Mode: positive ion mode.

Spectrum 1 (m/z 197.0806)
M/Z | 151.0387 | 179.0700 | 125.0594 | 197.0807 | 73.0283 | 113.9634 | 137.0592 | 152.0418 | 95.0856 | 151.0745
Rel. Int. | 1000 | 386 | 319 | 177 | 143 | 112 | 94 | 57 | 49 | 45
The ion is C10H13O4+. Estimated probability 1.00. Retention 7.8 min.
Annotated peaks: 197.0807 = C10H13O4+ (precursor); 179.0700 = C10H11O3+ (loss of H2O); 151.0745 = C9H11O2+ (loss of CH2O2); 151.0387 = C8H7O3+ (loss of C2H6O); 137.0592 = C8H9O2+ (loss of C2H4O2); 125.0594 = C7H9O2+ (loss of C3H4O2); 95.0856 = C7H11+; 73.0283 = C3H5O2+

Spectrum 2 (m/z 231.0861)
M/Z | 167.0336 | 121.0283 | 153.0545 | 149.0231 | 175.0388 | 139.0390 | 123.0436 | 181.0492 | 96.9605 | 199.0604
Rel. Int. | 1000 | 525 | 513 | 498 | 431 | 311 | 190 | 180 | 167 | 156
C10H15O6+; most likely C10H14O6 as [M+H]+. No structure assigned. Estimated probability 0.92. Retention 7.8 min.
Annotated peaks: 199.0604 = C9H11O5+ (loss of CH4O); 181.0492 = C9H9O4+ (loss of CH6O2); 167.0336 = C8H7O4+ (loss of C2H8O2); 153.0545 = C8H9O3+ (loss of C2H6O3); 149.0231 = C8H5O3+ (loss of C2H10O3); 139.0390 = C7H7O3+ (loss of C3H8O3); 123.0436 = C7H7O2+; 121.0283 = C7H5O2+

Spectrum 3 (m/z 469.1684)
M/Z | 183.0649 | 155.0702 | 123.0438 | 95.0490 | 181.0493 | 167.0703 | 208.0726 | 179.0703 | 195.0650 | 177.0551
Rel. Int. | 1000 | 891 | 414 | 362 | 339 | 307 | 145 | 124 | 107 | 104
C22H29O11+; most likely C22H28O11 as [M+H]+. No structure assigned. Estimated probability 0.94. Retention 7.8 min.
Possible structures for C22H28O11 [M+H]+ (probability): COc1cc(C(=O)C(CO)Oc2c(OC)cc(C(O)C(O)CO)cc2OC)cc(OC)c1O (in silico) (13%); none of these (87%)
Annotated peaks: 195.0650 = C10H11O4+; 183.0649 = C9H11O4+; 181.0493 = C9H9O4+; 179.0703 = C10H11O3+; 177.0551 = C10H9O3+; 167.0703 = C9H11O3+; 155.0702 = C8H11O3+; 123.0438 = C7H7O2+; 95.0490 = C6H7O+

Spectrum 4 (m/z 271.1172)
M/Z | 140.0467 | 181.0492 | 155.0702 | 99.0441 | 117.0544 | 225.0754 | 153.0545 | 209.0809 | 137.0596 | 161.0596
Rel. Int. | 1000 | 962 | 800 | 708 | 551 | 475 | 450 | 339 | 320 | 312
C13H19O6+; most likely C13H18O6 as [M+H]+. No structure assigned. Estimated probability 0.97. Retention 7.8 min.
Annotated peaks: 225.0754 = C11H13O5+ (loss of C2H6O); 209.0809 = C11H13O4+ (loss of C2H6O2); 181.0492 = C9H9O4+ (loss of C4H10O2); 161.0596 = C10H9O2+; 155.0702 = C8H11O3+; 153.0545 = C8H9O3+; 137.0596 = C8H9O2+; 117.0544 = C5H9O3+; 99.0441 = C5H7O2+

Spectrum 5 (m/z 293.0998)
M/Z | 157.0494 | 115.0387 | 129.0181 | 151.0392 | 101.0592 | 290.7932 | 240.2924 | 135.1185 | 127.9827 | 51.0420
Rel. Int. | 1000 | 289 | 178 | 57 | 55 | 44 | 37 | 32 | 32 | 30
C13H18NaO6+; most likely C13H18O6 as [M+Na]+. No structure assigned. Another ion of the same compound would help confirm this. Estimated probability 0.91. Retention 7.8 min.
Annotated peaks: 157.0494 = C7H9O4+; 151.0392 = C8H7O3+; 129.0181 = C5H5O4+; 115.0387 = C5H7O3+; 101.0592 = C5H9O2+

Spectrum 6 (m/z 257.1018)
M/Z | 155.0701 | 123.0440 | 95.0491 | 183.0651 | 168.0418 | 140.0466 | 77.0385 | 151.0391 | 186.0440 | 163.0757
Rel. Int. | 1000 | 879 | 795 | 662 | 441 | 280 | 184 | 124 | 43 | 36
C12H17O6+; most likely C12H16O6 as [M+H]+. No structure assigned. Estimated probability 0.97. Retention 7.8 min.
Possible structures for C12H16O6 [M+H]+ (probability): 4-(2,3-dihydroxypropoxy)-3,5-dimethoxybenzaldehyde, COc1cc(C=O)cc(OC)c1OCC(O)CO (31%); COc1cc(C=O)cc(OC)c1OC(CO)CO (in silico) (4%); none of these (65%)
Annotated peaks: 183.0651 = C9H11O4+ (loss of C3H6O2); 155.0701 = C8H11O3+; 151.0391 = C8H7O3+; 123.0440 = C7H7O2+; 95.0491 = C6H7O+; 77.0385 = C6H5+

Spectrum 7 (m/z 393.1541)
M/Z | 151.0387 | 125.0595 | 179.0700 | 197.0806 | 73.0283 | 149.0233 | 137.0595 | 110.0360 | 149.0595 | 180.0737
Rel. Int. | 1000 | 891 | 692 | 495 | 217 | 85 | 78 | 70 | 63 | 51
The ion is C20H25O8+. Estimated probability 1.00. Retention 7.9 min.
Annotated peaks: 197.0806 = C10H13O4+; 179.0700 = C10H11O3+; 151.0387 = C8H7O3+; 149.0595 = C9H9O2+; 149.0233 = C8H5O3+; 137.0595 = C8H9O2+; 125.0595 = C7H9O2+; 73.0283 = C3H5O2+

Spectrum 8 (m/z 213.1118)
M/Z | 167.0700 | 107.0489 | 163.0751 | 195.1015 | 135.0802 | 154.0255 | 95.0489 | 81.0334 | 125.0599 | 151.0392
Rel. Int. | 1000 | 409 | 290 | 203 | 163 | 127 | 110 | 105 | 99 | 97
The ion is C11H17O4+. Likely class: Phenols. Estimated probability 1.00. Retention 7.9 min.
Annotated peaks: 195.1015 = C11H15O3+ (loss of H2O); 167.0700 = C9H11O3+ (loss of C2H6O); 163.0751 = C10H11O2+ (loss of CH6O2); 151.0392 = C8H7O3+ (loss of C3H10O); 135.0802 = C9H11O+ (loss of C2H6O3); 125.0599 = C7H9O2+ (loss of C4H8O2); 107.0489 = C7H7O+; 95.0489 = C6H7O+; 81.0334 = C5H5O+

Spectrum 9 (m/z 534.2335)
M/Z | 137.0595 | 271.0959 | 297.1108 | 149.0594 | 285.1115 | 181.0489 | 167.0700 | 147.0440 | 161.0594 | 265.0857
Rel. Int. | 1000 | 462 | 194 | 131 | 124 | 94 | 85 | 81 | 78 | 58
C27H36NO10+; most likely C27H32O10 as [M+NH4]+. No structure assigned. Estimated probability 0.98. Retention 8.0 min.
Possible structures for C27H32O10 [M+NH4]+ (probability): COc1cc(C(O)C(CO)Oc2ccc(C(O)C(CO)c3ccc(O)c(OC)c3)cc2OC)ccc1O (44%); COc1cc(C(O)C(CO)Oc2ccc(C(O)C(CO)Oc3ccccc3OC)cc2OC)ccc1O (6%); none of these (50%)
Annotated peaks: 297.1108 = C18H17O4+; 285.1115 = C17H17O4+; 271.0959 = C16H15O4+; 265.0857 = C17H13O3+; 181.0489 = C9H9O4+; 167.0700 = C9H11O3+; 161.0594 = C10H9O2+; 149.0594 = C9H9O2+; 147.0440 = C9H7O2+; 137.0595 = C8H9O2+

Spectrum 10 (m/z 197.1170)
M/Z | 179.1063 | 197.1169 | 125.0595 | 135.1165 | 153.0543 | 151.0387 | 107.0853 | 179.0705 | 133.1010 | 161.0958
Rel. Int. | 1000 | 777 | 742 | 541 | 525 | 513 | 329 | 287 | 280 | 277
The ion is C11H17O3+. Estimated probability 1.00. Retention 8.1 min.
Annotated peaks: 197.1169 = C11H17O3+ (precursor); 179.1063 = C11H15O2+ (loss of H2O); 161.0958 = C11H13O+ (loss of 2 H2O); 153.0543 = C8H9O3+ (loss of C3H8); 135.1165 = C10H15+ (loss of CH2O3); 133.1010 = C10H13+ (loss of CH2O2 + H2O); 125.0595 = C7H9O2+ (loss of C4H8O); 107.0853 = C8H11+ (loss of C3H6O3)

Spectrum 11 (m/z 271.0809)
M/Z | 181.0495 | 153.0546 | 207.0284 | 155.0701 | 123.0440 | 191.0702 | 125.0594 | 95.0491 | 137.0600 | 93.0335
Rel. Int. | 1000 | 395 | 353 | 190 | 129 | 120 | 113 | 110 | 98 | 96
C12H15O7+; most likely C12H14O7 as [M+H]+. No structure assigned. Estimated probability 0.96. Retention 8.1 min.
Annotated peaks: 207.0284 = C10H7O5+ (loss of C2H8O2); 191.0702 = C11H11O3+ (loss of CH4O4); 181.0495 = C9H9O4+ (loss of C3H6O3); 155.0701 = C8H11O3+; 153.0546 = C8H9O3+; 137.0600 = C8H9O2+; 125.0594 = C7H9O2+; 123.0440 = C7H7O2+; 95.0491 = C6H7O+; 93.0335 = C6H5O+

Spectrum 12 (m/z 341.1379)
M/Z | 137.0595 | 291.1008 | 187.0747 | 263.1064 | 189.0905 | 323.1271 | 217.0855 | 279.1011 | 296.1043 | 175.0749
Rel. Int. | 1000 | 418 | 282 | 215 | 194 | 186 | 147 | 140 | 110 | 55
The ion is C20H21O5+. Estimated probability 1.00. Retention 8.2 min.
Annotated peaks: 323.1271 = C20H19O4+ (loss of H2O); 291.1008 = C19H15O3+ (loss of CH6O2); 279.1011 = C18H15O3+ (loss of C2H6O2); 263.1064 = C18H15O2+ (loss of C2H6O3); 217.0855 = C13H13O3+; 189.0905 = C12H13O2+; 187.0747 = C12H11O2+; 175.0749 = C11H11O2+; 137.0595 = C8H9O2+

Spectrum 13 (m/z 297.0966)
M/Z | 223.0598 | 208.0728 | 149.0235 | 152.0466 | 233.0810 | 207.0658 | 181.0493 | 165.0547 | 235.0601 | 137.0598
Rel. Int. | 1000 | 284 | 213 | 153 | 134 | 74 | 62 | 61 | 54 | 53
C14H17O7+; most likely C14H16O7 as [M+H]+. No structure assigned. Estimated probability 0.77. Retention 8.2 min.
Annotated peaks: 235.0601 = C12H11O5+ (loss of C2H6O2); 233.0810 = C13H13O4+ (loss of CH2O2 + H2O); 223.0598 = C11H11O5+ (loss of C3H6O2); 207.0658 = C11H11O4+ (loss of C3H6O3); 181.0493 = C9H9O4+; 165.0547 = C9H9O3+; 149.0235 = C8H5O3+; 137.0598 = C8H9O2+

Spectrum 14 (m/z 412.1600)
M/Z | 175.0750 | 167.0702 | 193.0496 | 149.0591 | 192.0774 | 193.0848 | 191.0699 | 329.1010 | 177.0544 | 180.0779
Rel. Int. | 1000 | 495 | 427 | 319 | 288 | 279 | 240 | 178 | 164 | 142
C19H26NO9+; most likely C19H22O9 as [M+NH4]+. No structure assigned. Estimated probability 0.97. Retention 8.2 min.
Possible structures for C19H22O9 [M+NH4]+ (probability): COc1cc(C(=O)O)ccc1OC(CO)C(O)c1cc(OC)c(O)c(OC)c1 (in silico) (14%); none of these (86%)
Annotated peaks: 329.1010 = C18H17O6+ (loss of CH9NO3); 193.0848 = C11H13O3+; 193.0496 = C10H9O4+; 191.0699 = C11H11O3+; 177.0544 = C10H9O3+; 175.0750 = C11H11O2+; 167.0702 = C9H11O3+; 149.0591 = C9H9O2+

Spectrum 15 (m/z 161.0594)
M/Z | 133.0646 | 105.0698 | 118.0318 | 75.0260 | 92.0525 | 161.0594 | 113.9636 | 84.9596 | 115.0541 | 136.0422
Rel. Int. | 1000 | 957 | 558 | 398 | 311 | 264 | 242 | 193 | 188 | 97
The ion is C10H9O2+. Estimated probability 1.00. Retention 8.2 min.
Annotated peaks: 161.0594 = C10H9O2+ (precursor); 133.0646 = C9H9O+ (loss of CO); 115.0541 = C9H7+ (loss of CH2O2); 105.0698 = C8H9+ (loss of C2O2)

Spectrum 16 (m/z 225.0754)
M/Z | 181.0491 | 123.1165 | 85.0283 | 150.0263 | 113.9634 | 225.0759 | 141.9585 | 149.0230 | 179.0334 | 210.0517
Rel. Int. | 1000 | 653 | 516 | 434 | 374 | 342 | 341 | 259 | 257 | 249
The ion is C11H13O5+. Estimated probability 0.96. Retention 8.3 min.
Possible structures for C11H12O5 [M+H]+ (probability): COc1cc2c(c(OC)c1OC)COC2=O (14%); 2-hydroxy-5,7-dimethoxy-2,3-dihydrochromen-4-one, COc1cc(OC)c2c(c1)OC(O)CC2=O (4%); 1-(4-hydroxy-3,5-dimethoxy-phenyl)-propane-1,2-dione, COc1cc(C(=O)C(C)=O)cc(OC)c1O (3%); none of these (79%)
Annotated peaks: 225.0759 = C11H13O5+ (precursor); 181.0491 = C9H9O4+ (loss of C2H4O); 179.0334 = C9H7O4+ (loss of C2H6O); 149.0230 = C8H5O3+ (loss of C3H8O2); 85.0283 = C4H5O2+

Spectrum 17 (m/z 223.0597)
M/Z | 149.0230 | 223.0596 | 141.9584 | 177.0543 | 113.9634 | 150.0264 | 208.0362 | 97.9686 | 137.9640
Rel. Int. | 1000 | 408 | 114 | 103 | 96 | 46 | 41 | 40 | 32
C11H11O5+; most likely C11H10O5 as [M+H]+. No structure assigned. Estimated probability 0.94. Retention 8.3 min.
Possible structures for C11H10O5 [M+H]+ (probability): ethyl 2-(1,3-benzodioxol-5-yl)-2-oxoacetate, CCOC(=O)C(=O)c1ccc2c(c1)OCO2 (5%); 2-(2-oxopropoxycarbonyl)benzoic acid, CC(=O)COC(=O)c1ccccc1C(=O)O (4%); 2-(oxiran-2-ylmethoxycarbonyl)benzoic acid, O=C(O)c1ccccc1C(=O)OCC1CO1 (3%); none of these (88%)
Annotated peaks: 223.0596 = C11H11O5+ (precursor); 177.0543 = C10H9O3+ (loss of CH2O2); 149.0230 = C8H5O3+ (loss of C3H6O2)

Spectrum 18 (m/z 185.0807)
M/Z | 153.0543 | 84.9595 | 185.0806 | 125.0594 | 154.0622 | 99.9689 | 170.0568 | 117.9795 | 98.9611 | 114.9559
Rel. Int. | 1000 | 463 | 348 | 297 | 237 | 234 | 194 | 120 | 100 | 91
C9H13O4+; most likely C9H12O4 as [M+H]+. No structure assigned. Estimated probability 0.99. Retention 8.3 min.
Annotated peaks: 185.0806 = C9H13O4+ (precursor); 153.0543 = C8H9O3+ (loss of CH4O); 125.0594 = C7H9O2+ (loss of C2H4O2)

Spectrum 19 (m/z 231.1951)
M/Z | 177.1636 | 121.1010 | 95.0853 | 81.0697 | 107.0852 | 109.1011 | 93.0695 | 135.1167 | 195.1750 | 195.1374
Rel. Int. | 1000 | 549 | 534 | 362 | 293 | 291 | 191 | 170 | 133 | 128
C13H27O3+; most likely C13H26O3 as [M+H]+. No structure assigned. Estimated probability 0.96. Retention 8.3 min.
Annotated peaks: 195.1750 = C13H23O+ (loss of 2 H2O); 177.1636 = C13H21+ (loss of 3 H2O); 135.1167 = C10H15+ (loss of C3H12O3); 121.1010 = C9H13+; 109.1011 = C8H13+; 107.0852 = C8H11+; 95.0853 = C7H11+; 93.0695 = C7H9+; 81.0697 = C6H9+

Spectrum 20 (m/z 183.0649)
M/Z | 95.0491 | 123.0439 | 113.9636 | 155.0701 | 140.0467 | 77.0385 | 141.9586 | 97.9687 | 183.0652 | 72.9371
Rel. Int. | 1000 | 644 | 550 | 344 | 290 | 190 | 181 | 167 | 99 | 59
C9H11O4+; most likely C9H10O4 as [M+H]+. No structure assigned. Estimated probability 0.99. Retention 8.3 min.
Possible structures for C9H10O4 [M+H]+ (probability): Syringaldehyde, COc1cc(C=O)cc(OC)c1O (32%); none of these (68%)
Annotated peaks: 183.0652 = C9H11O4+ (precursor); 155.0701 = C8H11O3+ (loss of CO); 123.0439 = C7H7O2+ (loss of C2H4O2); 95.0491 = C6H7O+ (loss of C3H4O3); 77.0385 = C6H5+

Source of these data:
Listed for the study as a whole: Bacteria, Fungi
Mass spectrometer: Q Exactive Plus
This injection: method: reverse phase LC-MS/MS, Q Exactive Plus; extract: 50% methanol soak; material: wood shavings extract
Study: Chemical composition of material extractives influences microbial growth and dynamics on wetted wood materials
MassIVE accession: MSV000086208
